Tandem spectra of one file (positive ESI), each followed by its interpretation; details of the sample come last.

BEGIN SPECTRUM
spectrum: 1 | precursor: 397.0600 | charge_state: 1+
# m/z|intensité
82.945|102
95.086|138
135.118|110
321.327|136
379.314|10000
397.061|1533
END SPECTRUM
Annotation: Unknown. RT = 609 s

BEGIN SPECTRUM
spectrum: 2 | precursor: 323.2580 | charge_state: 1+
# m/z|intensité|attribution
79.054|424|C6H7+
81.070|1494|C6H9+
83.086|936|C6H11+
93.070|939|C7H9+
95.086|1788|C7H11+
97.065|399|
97.101|745|C7H13+
105.070|412|C8H9+
107.086|948|C8H11+
109.101|1414|C8H13+
111.117|365|
119.086|627|C9H11+
121.101|1337|C9H13+
123.080|352|
123.117|756|C9H15+
133.101|638|C10H13+ (loss of C10H22O3)
135.117|978|C10H15+ (loss of C10H20O3)
137.096|414|C9H13O+ (loss of C11H22O2)
137.133|372|
147.117|662|C11H15+ (loss of C9H20O3)
149.132|734|C11H17+ (loss of C9H18O3)
151.112|437|C10H15O+ (loss of C10H20O2)
161.133|520|C12H17+ (loss of C8H18O3)
163.148|487|C12H19+ (loss of C8H16O3)
165.128|1094|C11H17O+ (loss of C9H18O2)
175.149|366|
177.163|414|C13H21+ (loss of C7H14O3)
179.143|749|C12H19O+ (loss of C8H16O2)
193.159|718|C13H21O+ (loss of C7H14O2)
207.174|414|C14H23O+ (loss of C6H12O2)
221.191|361|
259.242|956|C19H31+ (loss of CH2O2 + H2O)
277.252|4165|C19H33O+ (loss of CH2O2)
287.237|475|C20H31O+ (loss of 2 H2O)
305.247|10000|C20H33O2+ (loss of H2O)
323.255|706|C20H35O3+ precursor
END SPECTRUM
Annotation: Composition C20H35O3+; not identified further. RT = 632 s

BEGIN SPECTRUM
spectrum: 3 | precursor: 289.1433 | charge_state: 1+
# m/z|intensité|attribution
85.065|300|
90.977|2832|
95.086|1053|C7H11+ (loss of C10H10O4)
105.033|5962|C7H5O+ (loss of C10H16O3)
105.069|285|
109.065|463|C7H9O+ (loss of C10H12O3)
109.101|3125|C8H13+ (loss of C9H8O4)
119.085|416|C9H11+ (loss of C8H10O4)
133.101|287|
145.101|358|
159.081|966|C11H11O+ (loss of C6H10O3)
159.117|527|C12H15+ (loss of C5H6O4)
161.096|914|C11H13O+ (loss of C6H8O3)
161.133|1748|C12H17+ (loss of C5H4O4)
169.101|372|
171.117|1459|C13H15+ (loss of C4H6O4)
173.060|917|C11H9O2+ (loss of C6H12O2)
173.096|1289|C12H13O+ (loss of C5H8O3)
174.104|321|
183.117|515|C14H15+ (loss of C3H6O4)
185.132|473|C14H17+ (loss of C3H4O4)
187.111|333|
189.127|4629|C13H17O+ (loss of C4H4O3)
201.054|6909|C12H9O3+ (loss of C5H12O)
205.086|1097|C12H13O3+ (loss of C5H8O)
207.138|510|C13H19O2+ (loss of C4H2O2)
220.934|502|
229.122|397|
229.159|445|
233.081|10000|C13H13O4+ (loss of C4H8)
233.118|778|C14H17O3+ (loss of C3H4O)
243.174|845|
248.081|992|
257.117|474|C16H17O3+ (loss of CH4O)
271.169|1426|
289.143|2418|C17H21O4+ precursor
END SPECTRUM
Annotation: Composition C17H21O4+; not identified further. RT = 585 s

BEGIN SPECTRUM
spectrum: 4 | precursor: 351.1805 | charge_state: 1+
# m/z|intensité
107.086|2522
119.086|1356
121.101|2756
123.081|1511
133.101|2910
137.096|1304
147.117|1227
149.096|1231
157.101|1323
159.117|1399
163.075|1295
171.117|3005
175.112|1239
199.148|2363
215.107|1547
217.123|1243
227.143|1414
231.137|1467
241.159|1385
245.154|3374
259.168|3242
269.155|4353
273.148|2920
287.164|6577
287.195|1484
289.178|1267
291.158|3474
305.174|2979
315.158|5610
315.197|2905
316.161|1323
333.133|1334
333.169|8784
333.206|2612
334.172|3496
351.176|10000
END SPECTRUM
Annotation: Unassigned. RT = 413 s

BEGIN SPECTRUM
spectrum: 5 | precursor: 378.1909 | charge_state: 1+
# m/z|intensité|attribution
95.085|428|C7H11+
119.085|387|
134.024|299|
137.096|441|C9H13O+
157.101|532|C12H13+
169.102|431|C13H13+
171.118|389|
179.068|327|
185.132|508|C14H17+ (loss of C6H11NO6)
211.148|405|C16H19+ (loss of C4H9NO6)
213.128|446|C15H17O+ (loss of C5H11NO5)
225.164|327|
253.158|476|C18H21O+ (loss of C2H7NO5)
269.154|1882|C18H21O2+ (loss of C2H7NO4)
271.169|368|
283.168|350|
287.164|1458|C18H23O3+ (loss of C2H5NO3)
297.148|2019|C19H21O3+ (loss of CH7NO3)
297.183|1048|
300.202|352|
309.100|291|
314.181|434|
315.159|4788|C19H23O4+ (loss of CH5NO2)
315.194|541|
325.143|605|C20H21O4+ (loss of 2 H2O + NH3)
325.180|561|
343.154|3540|C20H23O5+ (loss of H2O + NH3)
343.191|1689|
360.186|461|
361.164|10000|C20H25O6+ (loss of NH3)
361.203|1567|
378.192|6162|C20H28NO6+ precursor
END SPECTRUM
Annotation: C20H28NO6+; most likely C20H24O6 as [M+NH4]+. No structure assigned. RT = 446 s

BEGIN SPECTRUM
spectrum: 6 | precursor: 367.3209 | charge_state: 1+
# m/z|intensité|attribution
79.054|854|C6H7+
81.070|6167|C6H9+
83.086|2158|C6H11+
85.065|1289|C5H9O+
85.102|1082|C6H13+
89.060|1180|
91.054|598|C7H7+
93.070|1703|C7H9+
95.086|7852|C7H11+
97.065|614|C6H9O+
97.101|2006|C7H13+
99.081|770|C6H11O+
107.085|1797|C8H11+
109.101|5259|C8H13+
111.117|633|C8H15+
119.086|786|C9H11+
121.101|2671|C9H13+
123.117|2783|C9H15+
133.101|862|C10H13+
135.117|2469|C10H15+
137.096|917|C9H13O+
137.133|1255|C10H17+
147.117|1035|C11H15+
149.133|1644|C11H17+
151.097|589|
151.148|847|C11H19+
163.148|638|C12H19+
175.148|851|C13H19+ (loss of C10H24O3)
249.222|756|C17H29O+ (loss of C6H14O2)
303.268|638|
313.288|845|
331.263|1550|
331.300|3538|C23H39O+ (loss of 2 H2O)
349.273|1284|
349.310|10000|C23H41O2+ (loss of H2O)
367.321|646|C23H43O3+ precursor
END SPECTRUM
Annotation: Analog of FA 20:2; mass difference +58.0419, +C3H6O. Formula C23H42O3, [M+H]+. The formula is firmer than the structure. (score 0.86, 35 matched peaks). RT = 638 s

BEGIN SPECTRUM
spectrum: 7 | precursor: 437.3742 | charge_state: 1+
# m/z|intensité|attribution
80.107|396|
81.070|3250|C6H9+
81.902|348|
83.086|704|C6H11+
91.055|380|
93.070|1959|C7H9+
95.085|2932|C7H11+
105.070|808|C8H9+
107.086|737|C8H11+
109.065|434|C7H9O+
109.101|2654|C8H13+
119.086|835|C9H11+
121.101|2181|C9H13+
131.086|789|C10H11+
133.101|1478|C10H13+
135.117|1625|C10H15+
145.101|1876|C11H13+
149.132|508|C11H17+
159.117|1003|C12H15+
173.133|591|C13H17+
210.184|1594|C13H24NO+
276.233|604|C18H30NO+ (loss of C8H19NO2)
357.315|694|C25H41O+ (loss of CH8N2O2)
367.302|3081|
384.326|5405|C26H42NO+ (loss of 2 H2O + NH3)
385.311|9658|
402.337|10000|C26H44NO2+ (loss of H2O + NH3)
403.323|2988|
419.366|1686|
420.348|3354|C26H46NO3+ (loss of NH3)
437.373|3550|C26H49N2O3+ precursor
END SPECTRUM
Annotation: C26H49N2O3+ fits the precursor and fragments; [M+H]+ of C26H48N2O3. Structure not assigned. RT = 616 s

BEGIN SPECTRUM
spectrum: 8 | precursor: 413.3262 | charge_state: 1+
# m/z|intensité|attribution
79.054|312|
81.070|1650|C6H9+
83.086|490|C6H11+
91.054|233|
93.070|619|C7H9+
95.086|1775|C7H11+
97.101|476|C7H13+
105.070|307|
107.086|645|C8H11+
109.101|1138|C8H13+
111.117|190|
119.086|340|
121.101|1141|C9H13+
123.117|693|C9H15+
131.086|543|C10H11+
133.101|433|C10H13+
135.117|888|C10H15+
137.133|243|
139.112|165|
145.101|335|
147.117|441|C11H15+
149.133|377|
159.117|230|
161.133|352|
163.148|217|
167.107|186|
175.148|270|
189.164|162|
237.185|199|
313.289|560|C23H37+ (loss of CH8O5)
331.299|836|C23H39O+ (loss of CH6O4)
341.284|724|C24H37O+ (loss of H8O4)
349.310|1337|C23H41O2+ (loss of CH2O2 + H2O)
359.295|4438|C24H39O2+ (loss of 3 H2O)
377.305|10000|C24H41O3+ (loss of 2 H2O)
395.316|663|C24H43O4+ (loss of H2O)
END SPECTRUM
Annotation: C24H45O5+; most likely C24H44O5 as [M+H]+. No structure assigned. RT = 636 s

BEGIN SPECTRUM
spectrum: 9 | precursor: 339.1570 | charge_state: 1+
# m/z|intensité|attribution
76.966|96|
105.070|207|C8H9+
121.101|194|C9H13+
123.081|143|C8H11O+
145.101|157|C11H13+ (loss of C8H11NaO4)
165.016|2278|C6H6NaO4+ (loss of C13H18)
303.197|117|
314.844|129|
334.968|113|
339.156|10000|C19H24NaO4+ precursor
END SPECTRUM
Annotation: Composition C19H24NaO4+; not identified further. This ion alone may not settle the call. RT = 571 s

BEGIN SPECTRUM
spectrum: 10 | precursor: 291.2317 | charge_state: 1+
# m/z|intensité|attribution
79.054|153|
81.070|355|
83.086|262|
85.101|2542|C6H13+
89.060|10000|
93.070|293|
95.086|556|C7H11+ (loss of C12H20O2)
105.070|100|
107.070|564|
107.086|222|
109.101|303|
121.101|268|
123.117|197|
133.086|1907|
135.117|192|
147.117|186|
149.133|176|
151.097|2908|
165.128|182|
179.144|224|
193.159|177|
245.227|274|
263.237|1028|C18H31O+ (loss of CO)
273.221|202|
291.232|1740|C19H31O2+ precursor
END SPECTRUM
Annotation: Composition C19H31O2+; not identified further. RT = 621 s

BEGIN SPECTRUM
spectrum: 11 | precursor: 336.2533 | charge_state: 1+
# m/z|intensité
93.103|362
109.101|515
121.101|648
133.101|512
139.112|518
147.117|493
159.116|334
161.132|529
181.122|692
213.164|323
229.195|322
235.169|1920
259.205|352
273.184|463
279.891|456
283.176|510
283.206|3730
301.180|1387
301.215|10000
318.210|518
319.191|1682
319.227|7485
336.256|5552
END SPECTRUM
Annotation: Unassigned. RT = 583 s

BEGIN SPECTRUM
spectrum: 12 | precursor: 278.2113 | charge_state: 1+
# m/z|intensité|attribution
81.070|363|C6H9+ (loss of C11H19NO2)
93.070|146|C7H9+ (loss of C10H19NO2)
95.085|166|C7H11+ (loss of C10H17NO2)
106.846|72|
107.086|304|C8H11+ (loss of C9H17NO2)
119.086|385|C9H11+ (loss of C8H17NO2)
121.101|198|C9H13+ (loss of C8H15NO2)
135.117|573|C10H15+ (loss of C7H13NO2)
137.096|106|
137.132|440|C10H17+ (loss of C7H11NO2)
140.107|485|C8H14NO+ (loss of C9H14O)
145.101|500|C11H13+ (loss of C6H15NO2)
147.117|107|
151.112|675|C10H15O+ (loss of C7H13NO)
159.117|395|C12H15+ (loss of C5H13NO2)
161.132|1039|C12H17+ (loss of C5H11NO2)
163.112|445|C11H15O+ (loss of C6H13NO)
173.132|110|
175.148|383|C13H19+ (loss of C4H9NO2)
177.128|83|
177.163|125|
191.179|104|
201.164|1042|C15H21+ (loss of C2H7NO2)
218.190|117|
219.174|1949|C15H23O+ (loss of C2H5NO)
236.201|3474|C15H26NO+ (loss of C2H2O)
260.129|106|
260.175|98|
260.201|316|C17H26NO+ (loss of H2O)
261.149|121|
278.211|10000|C17H28NO2+ precursor
END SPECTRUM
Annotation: C17H28NO2+; most likely C17H27NO2 as [M+H]+. No structure assigned. RT = 483 s

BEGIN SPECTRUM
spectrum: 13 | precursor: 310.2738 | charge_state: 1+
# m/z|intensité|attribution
79.054|1552|C6H7+
80.049|1232|C5H6N+
81.070|10000|C6H9+
82.065|522|C5H8N+
83.086|1088|C6H11+
86.060|4702|C4H8NO+
91.054|1281|C7H7+
93.070|1364|C7H9+
95.086|4653|C7H11+
97.101|545|C7H13+
105.070|1858|C8H9+
107.085|1561|C8H11+
109.101|3064|C8H13+
110.060|390|
117.070|444|C9H9+ (loss of C10H27NO2)
119.086|1517|C9H11+ (loss of C10H25NO2)
121.101|1527|C9H13+ (loss of C10H23NO2)
123.117|1340|C9H15+ (loss of C10H21NO2)
131.086|1212|C10H11+ (loss of C9H25NO2)
133.100|1976|C10H13+ (loss of C9H23NO2)
135.117|1449|C10H15+ (loss of C9H21NO2)
145.101|1603|C11H13+ (loss of C8H23NO2)
147.117|464|C11H15+ (loss of C8H21NO2)
149.132|559|C11H17+ (loss of C8H19NO2)
159.117|1207|C12H15+ (loss of C7H21NO2)
177.128|390|
179.179|1222|C13H23+ (loss of C6H13NO2)
203.179|548|
257.226|1113|C19H29+ (loss of 2 H2O + NH3)
262.253|476|C18H32N+ (loss of CH4O2)
274.253|1566|C19H32N+ (loss of 2 H2O)
275.200|503|
277.115|3259|
292.227|4521|
292.263|6055|C19H34NO+ (loss of H2O)
293.211|5493|
END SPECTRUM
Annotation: Composition C19H36NO2+; not identified further. RT = 577 s

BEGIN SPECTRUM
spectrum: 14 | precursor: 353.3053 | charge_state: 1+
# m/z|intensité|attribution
81.070|8303|C6H9+
83.086|3520|C6H11+
85.065|835|C5H9O+
93.070|2683|C7H9+
95.086|9983|C7H11+
97.101|3566|C7H13+
99.044|2855|C5H7O2+
99.081|801|C6H11O+
107.086|3275|C8H11+
109.065|623|C7H9O+
109.101|6710|C8H13+
111.081|714|C7H11O+
111.117|758|C8H15+
113.096|665|C7H13O+
119.086|994|C9H11+
121.101|3590|C9H13+
123.081|778|C8H11O+
123.117|3779|C9H15+
131.086|662|C10H11+
133.101|1766|C10H13+
135.117|3938|C10H15+
137.132|1955|C10H17+
147.117|654|C11H15+
149.133|1750|C11H17+
163.149|738|C12H19+ (loss of C10H22O3)
173.132|1549|C13H17+ (loss of C9H24O3)
186.158|612|
191.180|759|C14H23+ (loss of C8H18O3)
289.253|1791|C20H33O+ (loss of C2H8O2)
299.274|1835|C22H35+ (loss of 3 H2O)
307.263|1864|C20H35O2+ (loss of C2H6O)
317.247|5104|
317.285|2831|C22H37O+ (loss of 2 H2O)
335.257|5461|
335.294|10000|C22H39O2+ (loss of H2O)
353.305|5126|C22H41O3+ precursor
END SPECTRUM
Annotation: Composition C22H41O3+; not identified further. RT = 638 s

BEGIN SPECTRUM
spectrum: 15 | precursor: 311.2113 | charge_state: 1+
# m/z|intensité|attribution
109.101|108|
111.092|967|C6H11N2+
202.146|1732|C13H18N2+•
203.154|10000|C13H19N2+ (loss of C7H8O)
293.174|121|
293.202|269|
311.212|3276|C20H27N2O+ precursor
END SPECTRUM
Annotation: Best ion formula, uncertain: C20H27N2O+. RT = 430 s

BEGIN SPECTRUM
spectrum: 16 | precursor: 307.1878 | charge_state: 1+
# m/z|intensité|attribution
81.070|217|C6H9+
90.977|656|
93.070|215|C7H9+
95.049|162|C6H7O+
95.086|559|C7H11+
107.086|294|C8H11+
109.065|144|C7H9O+ (loss of C9H19NaO3)
109.101|156|C8H13+ (loss of C8H15NaO4)
111.080|479|C7H11O+ (loss of C9H17NaO3)
113.096|279|C7H13O+ (loss of C9H15NaO3)
119.085|198|C9H11+ (loss of C7H17NaO4)
121.101|449|C9H13+ (loss of C7H15NaO4)
125.096|262|C8H13O+ (loss of C8H15NaO3)
133.101|482|C10H13+ (loss of C6H15NaO4)
135.117|684|C10H15+ (loss of C6H13NaO4)
139.112|1025|C9H15O+ (loss of C7H13NaO3)
145.101|151|C11H13+ (loss of C5H15NaO4)
149.133|238|C11H17+ (loss of C5H11NaO4)
159.116|192|C12H15+ (loss of C4H13NaO4)
161.133|297|C12H17+ (loss of C4H11NaO4)
163.111|153|C11H15O+ (loss of C5H13NaO3)
165.127|197|C11H17O+ (loss of C5H11NaO3)
177.113|154|
177.127|887|C12H17O+ (loss of C4H11NaO3)
185.133|140|C14H17+ (loss of C2H11NaO4)
187.149|185|C14H19+ (loss of C2H9NaO4)
195.138|2036|C12H19O2+ (loss of C4H9NaO2)
197.118|143|C11H17O3+ (loss of C5H11NaO)
203.143|166|C14H19O+ (loss of C2H9NaO3)
231.960|150|
243.174|205|
247.079|181|
247.169|152|C16H23O2+ (loss of H5NaO2)
289.180|492|
289.216|520|
307.188|10000|C16H28NaO4+ precursor
END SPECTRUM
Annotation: Composition C16H28NaO4+; not identified further. This ion alone may not settle the call. RT = 584 s

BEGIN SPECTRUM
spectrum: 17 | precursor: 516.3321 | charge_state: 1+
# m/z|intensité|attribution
131.133|110|
135.080|209|
138.128|156|
149.096|202|
162.127|155|
195.102|171|
266.174|1918|C15H24NO3+
416.281|797|C25H38NO4+ (loss of C5H8O2)
438.300|508|C28H40NO3+ (loss of C2H6O3)
444.292|129|
454.330|252|C29H44NO3+ (loss of CH2O3)
459.229|143|
480.310|177|
498.321|5464|C30H44NO5+ (loss of H2O)
516.332|10000|C30H46NO6+ precursor
END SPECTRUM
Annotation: Composition C30H46NO6+; not identified further. RT = 458 s

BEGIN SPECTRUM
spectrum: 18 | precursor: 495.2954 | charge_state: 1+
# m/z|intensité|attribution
81.070|782|C6H9+
83.049|919|C5H7O+
99.044|793|C5H7O2+
107.085|386|
109.065|301|
109.101|1965|C8H13+
113.059|1633|C6H9O2+
121.101|332|
135.080|265|
141.055|445|C7H9O3+
145.101|352|
149.096|1316|C10H13O+
153.091|2549|C9H13O2+
159.117|302|
165.091|397|
181.086|360|
185.133|303|
187.111|364|
189.128|878|C13H17O+
231.138|364|
245.153|902|C16H21O2+
299.199|1359|
303.158|967|C18H23O4+ (loss of C9H20O4)
313.180|406|
341.211|363|
351.197|768|
357.207|1617|
369.207|1062|
387.218|911|
395.258|1376|C26H35O3+ (loss of CH8O5)
405.243|430|C27H33O3+ (loss of H10O5)
413.268|762|C26H37O4+ (loss of CH6O4)
423.254|3137|C27H35O4+ (loss of H8O4)
441.263|10000|C27H37O5+ (loss of 3 H2O)
459.274|2656|C27H39O6+ (loss of 2 H2O)
495.292|883|C27H43O8+ precursor
END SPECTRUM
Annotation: Composition C27H43O8+; not identified further. RT = 575 s

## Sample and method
Source given for the study: environmental samples
Mass spectrometer: Q Exactive
Material: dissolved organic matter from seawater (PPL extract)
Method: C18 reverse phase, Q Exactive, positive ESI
Extract: solid phase extraction (PPL), methanol
Title: Lab ETNP 2017 and 2018
Keywords: DOM, marine metabolomes
